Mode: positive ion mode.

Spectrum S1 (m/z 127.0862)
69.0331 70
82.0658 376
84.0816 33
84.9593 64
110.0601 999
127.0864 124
The ion is C6H11N2O+. Estimated probability 1.00. Retention time: 4.4 min.
Peak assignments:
  127.0864 = C6H11N2O+ (precursor)
  110.0601 = C6H8NO+
  82.0658 = C5H8N+
  69.0331 = C4H5O+

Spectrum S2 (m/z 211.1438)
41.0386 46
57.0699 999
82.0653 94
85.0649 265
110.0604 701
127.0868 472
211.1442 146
C11H19N2O2+; most likely C11H18N2O2 as [M+H]+. No structure assigned. Estimated probability 0.86. Retention time: 4.4 min.
Peak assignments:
  211.1442 = C11H19N2O2+ (precursor)
  127.0868 = C6H11N2O+
  110.0604 = C6H8NO+
  85.0649 = C5H9O+
  82.0653 = C5H8N+
  57.0699 = C4H9+
  41.0386 = C3H5+

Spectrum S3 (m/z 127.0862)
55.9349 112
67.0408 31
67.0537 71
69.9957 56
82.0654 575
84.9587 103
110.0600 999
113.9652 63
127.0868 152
The ion is C6H11N2O+. Estimated probability 1.00. Retention time: 4.4 min.
Peak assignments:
  127.0868 = C6H11N2O+ (precursor)
  110.0600 = C6H8NO+
  82.0654 = C5H8N+
  67.0537 = C5H7+

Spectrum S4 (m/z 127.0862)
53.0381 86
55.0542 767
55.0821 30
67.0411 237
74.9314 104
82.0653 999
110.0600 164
The ion is C6H11N2O+. Estimated probability 1.00. Retention time: 4.4 min.
Peak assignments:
  110.0600 = C6H8NO+
  82.0653 = C5H8N+
  55.0542 = C4H7+
  53.0381 = C4H5+

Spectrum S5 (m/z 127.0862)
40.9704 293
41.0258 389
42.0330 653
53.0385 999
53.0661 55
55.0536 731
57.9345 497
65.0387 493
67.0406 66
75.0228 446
C6H11N2O+; most likely C6H10N2O as [M+H]+. No structure assigned. Estimated probability 0.92. Retention time: 4.4 min.
Peak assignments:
  65.0387 = C5H5+
  55.0536 = C4H7+
  53.0385 = C4H5+
  42.0330 = C2H4N+

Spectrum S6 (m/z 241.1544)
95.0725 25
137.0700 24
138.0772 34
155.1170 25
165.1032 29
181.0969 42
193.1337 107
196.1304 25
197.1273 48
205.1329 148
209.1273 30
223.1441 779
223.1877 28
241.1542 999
C12H21N2O3+; most likely C12H20N2O3 as [M+H]+. No structure assigned. Class: Diazines. Estimated probability 0.93. Retention time: 4.5 min.
Peak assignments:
  241.1542 = C12H21N2O3+ (precursor)
  223.1441 = C12H19N2O2+
  205.1329 = C12H17N2O+
  197.1273 = C10H17N2O2+
  193.1337 = C11H17N2O+
  181.0969 = C9H13N2O2+

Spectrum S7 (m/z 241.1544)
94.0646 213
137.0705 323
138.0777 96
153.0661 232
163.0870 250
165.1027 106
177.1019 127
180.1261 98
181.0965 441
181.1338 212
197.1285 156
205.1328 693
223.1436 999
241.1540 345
C12H21N2O3+; most likely C12H20N2O3 as [M+H]+. No structure assigned. Estimated probability 0.95. Retention time: 4.5 min.
Peak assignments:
  241.1540 = C12H21N2O3+ (precursor)
  223.1436 = C12H19N2O2+
  205.1328 = C12H17N2O+
  197.1285 = C10H17N2O2+
  181.1338 = C10H17N2O+
  181.0965 = C9H13N2O2+
  177.1019 = C10H13N2O+
  165.1027 = C9H13N2O+
  163.0870 = C9H11N2O+
  153.0661 = C7H9N2O2+
  137.0705 = C7H9N2O+
  94.0646 = C6H8N+
Structure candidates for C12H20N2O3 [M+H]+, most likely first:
  CCC(C)(O)c1cnc(CC(C)C)c(=O)n1O: 0.10
  Neohydroxyaspergillic Acid, CC(C)Cc1ncc(C(O)C(C)C)n(O)c1=O: 0.08
  CC(C)Cc1ncc(C(C)(O)C(C)O)[nH]c1=O (in silico): 0.07
  other: 0.75

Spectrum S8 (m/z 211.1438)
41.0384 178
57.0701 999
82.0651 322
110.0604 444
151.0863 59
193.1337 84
C11H19N2O2+; most likely C11H18N2O2 as [M+H]+. No structure assigned. Estimated probability 0.85. Retention time: 4.5 min.
Peak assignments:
  193.1337 = C11H17N2O+
  151.0863 = C8H11N2O+
  110.0604 = C6H8NO+
  82.0651 = C5H8N+
  57.0701 = C4H9+
  41.0384 = C3H5+

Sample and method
Source: Aspergillus section Flavi
Acquired on: Agilent Quadrupole Time-of-Flight LC/MS
Preparation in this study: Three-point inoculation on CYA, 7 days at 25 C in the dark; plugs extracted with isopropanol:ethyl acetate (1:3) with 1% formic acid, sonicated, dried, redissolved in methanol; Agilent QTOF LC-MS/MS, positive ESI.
Sample metadata: extract: isopropanol:ethyl acetate (1:3) with 1% formic acid; time: 7 days; medium: Czapek yeast agar (CYA); material: agar culture plugs
Data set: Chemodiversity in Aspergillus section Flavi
